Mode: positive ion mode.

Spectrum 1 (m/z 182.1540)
59.0494   7 C3H7O+, 90.9479   3, 100.1123   2, 105.9350   3, 123.9456   2, 124.1124   100 C8H14N+ loss of C3H6O, 138.1280   6 C9H16N+ loss of C2H4O, 149.9613   3, 150.0271   6, 164.0426   3, 164.1439   11 C11H18N+ loss of H2O, 167.9718   3, 182.1543   75 precursor
Result: Likely formula C11H19NO ([M+H]+, ion C11H20NO+). Elutes at 5.9 min.

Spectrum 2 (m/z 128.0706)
55.0545   2, 58.0289   1, 60.0447   2 C2H6NO+ loss of C4H4O, 69.0336   21 C4H5O+ loss of C2H5NO, 70.0653   2 C4H8N+ loss of C2H2O2, 71.0493   8, 72.0445   3 C3H6NO+ loss of C3H4O, 80.0497   1, 82.0652   10 C5H8N+ loss of CH2O2, 83.0857   3, 84.0446   1 C4H6NO+ loss of C2H4O, 86.0601   1 C4H8NO+ loss of C2H2O, 99.0679   1, 100.0758   21 C5H10NO+ loss of CO, 110.0602   6 C6H8NO+ loss of H2O, 128.0707   100 precursor
Result: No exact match. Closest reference: 5-aminolevulinic acid, NCC(=O)CCC(=O)O ([M+H-H2O]+ 114.0550), shifted by +14.0157 (+CH2). Ion formula C6H10NO2+. Reads as one more CH2 (methylated form or homolog). The formula is firmer than the structure. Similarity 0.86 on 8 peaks. Elutes at 2.9 min.

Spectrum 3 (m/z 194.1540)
135.0444   3, 176.1436   100 C12H18N+ loss of H2O, 194.1542   39 precursor
Result: Likely formula C12H19NO ([M+H]+, ion C12H20NO+). Elutes at 9.3 min.
Possible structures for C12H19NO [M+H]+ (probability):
  Etafedrine, CCN(C)C(C)C(O)c1ccccc1 (0.29)
  2-(methylamino)-1-(4-propan-2-ylphenyl)ethanol, CNCC(O)c1ccc(C(C)C)cc1 (0.06)
  2-(butylamino)-1-phenylethanol, CCCCNCC(O)c1ccccc1 (0.03)
  something else (0.62)

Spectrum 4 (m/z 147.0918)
79.0543   2 C6H7+ loss of C3H4N2, 84.9599   4, 91.0544   9 C7H7+ loss of C2H4N2, 93.0699   2 C7H9+ loss of C2H2N2, 94.0654   7 C6H8N+ loss of C3H3N, 94.0685   1, 103.0544   2 C8H7+ loss of CH4N2, 105.0701   6 C8H9+ loss of CH2N2, 119.0017   1, 119.0494   3, 119.0857   12, 120.0810   40 C8H10N+ loss of HCN, 129.0699   2, 130.0290   1, 132.9584   1, 132.9788   3, 138.0913   6, 147.0919   100 precursor
Result: Ion formula C9H11N2+; adduct and structure open. Elutes at 8.7 min.
Possible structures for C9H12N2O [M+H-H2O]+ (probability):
  NC(=O)C(N)Cc1ccccc1 (0.10)
  something else (0.90)

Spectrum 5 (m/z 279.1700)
58.0654   4 C3H8N+, 60.0811   10 C3H10N+, 88.0395   10 C3H6NO2+, 90.0551   5 C3H8NO2+, 103.0544   4 C8H7+, 105.0701   13 C8H9+, 131.0492   4 C9H7O+, 146.0967   2 C10H12N+, 149.0234   5 C8H5O3+, 174.0916   10 C11H12NO+, 178.0865   3 C10H12NO2+, 180.0658   2 C9H10NO3+ loss of C6H13N, 192.1022   9 C11H14NO2+ loss of C4H9NO, 220.0972   11 C12H14NO3+ loss of C3H9N, 233.0806   3, 233.1647   2 C14H21N2O+ loss of CH2O2, 261.1245   3, 279.1705   100 precursor
Result: Tentative composition C15H23N2O3+. Elutes at 10.2 min.

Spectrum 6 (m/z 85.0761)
53.0025   8, 56.0499   3, 56.9651   13, 57.0338   5, 57.0702   4, 67.0544   7, 68.0245   2, 68.0497   94 C4H6N+ loss of NH3, 85.0762   100 precursor
Result: Likely formula C4H8N2 ([M+H]+, ion C4H9N2+). Elutes at 2.2 min.

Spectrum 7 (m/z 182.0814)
83.0857   3, 90.9479   6, 100.1123   3, 105.9351   3, 114.0917   2, 119.0493   12 C8H7O+ loss of CH5NO2, 123.0442   27 C7H7O2+ loss of C2H5NO, 123.9456   4, 136.0760   100 C8H10NO+ loss of CH2O2, 147.0443   18 C9H7O2+ loss of H2O + NH3, 149.9614   4, 150.0269   11, 159.0132   8, 164.0427   6, 164.0710   3, 165.0549   55 C9H9O3+ loss of NH3, 167.9720   3, 182.0817   20 precursor
Result: C9H11NO3, [M+H]+: Tyrosine or an isomer (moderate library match). NC(Cc1ccc(O)cc1)C(=O)O. Belongs to Organic acids and derivatives > Carboxylic acids and derivatives. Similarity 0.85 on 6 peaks. Elutes at 3.2 min.

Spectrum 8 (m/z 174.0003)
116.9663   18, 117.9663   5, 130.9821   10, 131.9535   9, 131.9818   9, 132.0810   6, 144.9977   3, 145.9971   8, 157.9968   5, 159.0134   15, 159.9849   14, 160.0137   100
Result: No confident match or formula. Elutes at 6.0 min.

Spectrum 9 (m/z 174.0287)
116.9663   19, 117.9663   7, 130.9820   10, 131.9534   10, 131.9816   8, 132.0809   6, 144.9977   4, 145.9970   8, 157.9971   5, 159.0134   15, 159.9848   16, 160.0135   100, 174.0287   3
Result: Not annotated. Elutes at 6.6 min.

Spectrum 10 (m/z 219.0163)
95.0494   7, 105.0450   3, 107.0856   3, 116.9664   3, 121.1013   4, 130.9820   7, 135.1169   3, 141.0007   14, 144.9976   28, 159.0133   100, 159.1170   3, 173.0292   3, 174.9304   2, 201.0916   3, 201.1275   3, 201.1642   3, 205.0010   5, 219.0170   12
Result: Not annotated. Elutes at 4.7 min.

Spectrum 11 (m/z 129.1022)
69.0700   23 C5H9+ loss of CH4N2O, 84.0810   2, 86.0965   65 C5H12N+ loss of HNCO, 112.0759   70 C6H10NO+ loss of NH3, 129.1024   100 precursor
Result: Ion formula C6H13N2O+; adduct and structure open. Elutes at 10.4 min.

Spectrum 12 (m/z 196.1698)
59.0494   5 C3H7O+, 121.1013   5 C9H13+ loss of C3H9NO, 138.1279   100 C9H16N+ loss of C3H6O, 152.0685   3, 178.1593   9 C12H20N+ loss of H2O, 196.1699   83 precursor
Result: Ion formula C12H22NO+; adduct and structure open. Elutes at 8.4 min.

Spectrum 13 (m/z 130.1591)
53.0025   2, 56.0498   1, 57.0702   23 C4H9+ loss of C4H11N, 69.0701   1 C5H9+ loss of C3H11N, 70.0653   1, 71.0491   1, 74.0600   1, 74.0966   13 C4H12N+ loss of C4H8, 84.0445   5, 84.0809   2, 85.0650   1, 85.1013   24 C6H13+ loss of C2H7N, 86.0061   1, 88.0758   2, 112.0758   1, 130.1593   100 precursor
Result: Ion formula C8H20N+; adduct and structure open. Likely class: Organonitrogen compounds. Elutes at 10.1 min.

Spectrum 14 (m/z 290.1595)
69.0337   11 C4H5O+, 70.0653   9 C4H8N+, 87.0442   2, 88.0759   45 C4H10NO+, 112.0758   4, 130.0865   2, 143.0705   100 C7H11O3+, 148.0970   3, 185.0812   5 C9H13O4+, 290.1598   11 precursor
Result: Likely formula C13H23NO6 ([M+H]+, ion C13H24NO6+). Elutes at 10.1 min.

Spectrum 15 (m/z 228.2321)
57.0701   3 C4H9+, 60.0446   12 C2H6NO+, 71.0856   2 C5H11+, 74.0601   1 C3H8NO+, 83.0605   3, 85.1013   1 C6H13+, 94.0651   1, 96.0809   1 C6H10N+, 104.0496   3, 145.0760   1, 159.0917   2, 172.0632   1, 173.0712   1, 187.0868   1, 200.1156   1, 210.1012   1, 210.1123   1, 228.2323   100 precursor
Result: Likely formula C14H29NO ([M+H]+, ion C14H30NO+). Elutes at 10.9 min.
Possible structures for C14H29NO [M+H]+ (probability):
  N-dodecylacetamide, CCCCCCCCCCCCNC(C)=O (0.48)
  CC(=O)NCCCCCCCCCC(C)C (in silico) (0.03)
  something else (0.49)

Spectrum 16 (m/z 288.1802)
69.0337   8 C4H5O+, 86.0965   56 C5H12N+, 143.0705   100 C7H11O3+, 146.1176   5 C7H16NO2+, 288.1806   14 precursor
Result: Likely formula C14H25NO5 ([M+H]+, ion C14H26NO5+). Elutes at 10.6 min.

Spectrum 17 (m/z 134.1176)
56.0497   2, 74.0602   13 C3H8NO+ loss of C3H8O, 79.0543   3, 86.0966   100 C5H12N+ loss of CH4O2, 98.0966   9 C6H12N+ loss of 2 H2O, 106.0653   5, 116.1072   8 C6H14NO+ loss of H2O, 117.1150   2, 134.1177   97 precursor
Result: Likely formula C6H15NO2 ([M+H]+, ion C6H16NO2+). Likely class: Organonitrogen compounds. Elutes at 2.2 min.

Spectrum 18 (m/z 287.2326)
100.1122   100 C6H14N+, 118.1229   3, 170.1178   3, 191.1039   3, 214.1440   17 C11H20NO3+ loss of C4H11N, 227.1064   3, 241.0856   3, 241.1218   3, 287.2332   23 precursor
Result: Likely formula C15H30N2O3 ([M+H]+, ion C15H31N2O3+). Likely class: Fatty Acyls. Elutes at 11.0 min.
Possible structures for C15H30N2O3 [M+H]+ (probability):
  CCN(CC)CCOC(=O)CCCCCCCC(N)=O (in silico) (0.13)
  something else (0.87)

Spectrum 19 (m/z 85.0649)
53.0025   3, 55.0180   1 C3H3O+ loss of C2H6, 55.0545   6 C4H7+ loss of CH2O, 56.9651   11, 57.0337   6 C3H5O+ loss of C2H4, 57.0531   2, 57.0702   10 C4H9+ loss of CO, 65.0388   3, 67.0544   24 C5H7+ loss of H2O, 68.0244   2, 73.0918   2, 85.0649   100 precursor
Result: Ion formula C5H9O+; adduct and structure open. Elutes at 8.3 min.

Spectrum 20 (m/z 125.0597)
55.0181   2 C3H3O+ loss of C4H6O, 55.0545   5 C4H7+ loss of C3H2O2, 67.0544   2 C5H7+ loss of C2H2O2, 69.0337   2 C4H5O+ loss of C3H4O, 69.0700   11 C5H9+ loss of C2O2, 79.0543   16 C6H7+ loss of CH2O2, 81.0700   2 C6H9+ loss of CO2, 83.0492   2 C5H7O+ loss of C2H2O, 83.0604   1, 93.0128   1, 95.0493   1 C6H7O+ loss of CH2O, 97.0077   2, 97.0285   1 C5H5O2+ loss of C2H4, 97.0649   6 C6H9O+ loss of CO, 107.0492   1 C7H7O+ loss of H2O, 107.0856   1, 111.0235   9, 125.0599   100 precursor
Result: Ion formula C7H9O2+; adduct and structure open. Elutes at 8.7 min.

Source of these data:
Instrument: Q Exactive HF
Sample metadata: setting: river, Luxembourg monitoring; method: LC-HRMS Q Exactive HF, positive mode; material: river surface water; extract: solid-phase extraction (HLB disk), acetonitrile/water 10:90
Data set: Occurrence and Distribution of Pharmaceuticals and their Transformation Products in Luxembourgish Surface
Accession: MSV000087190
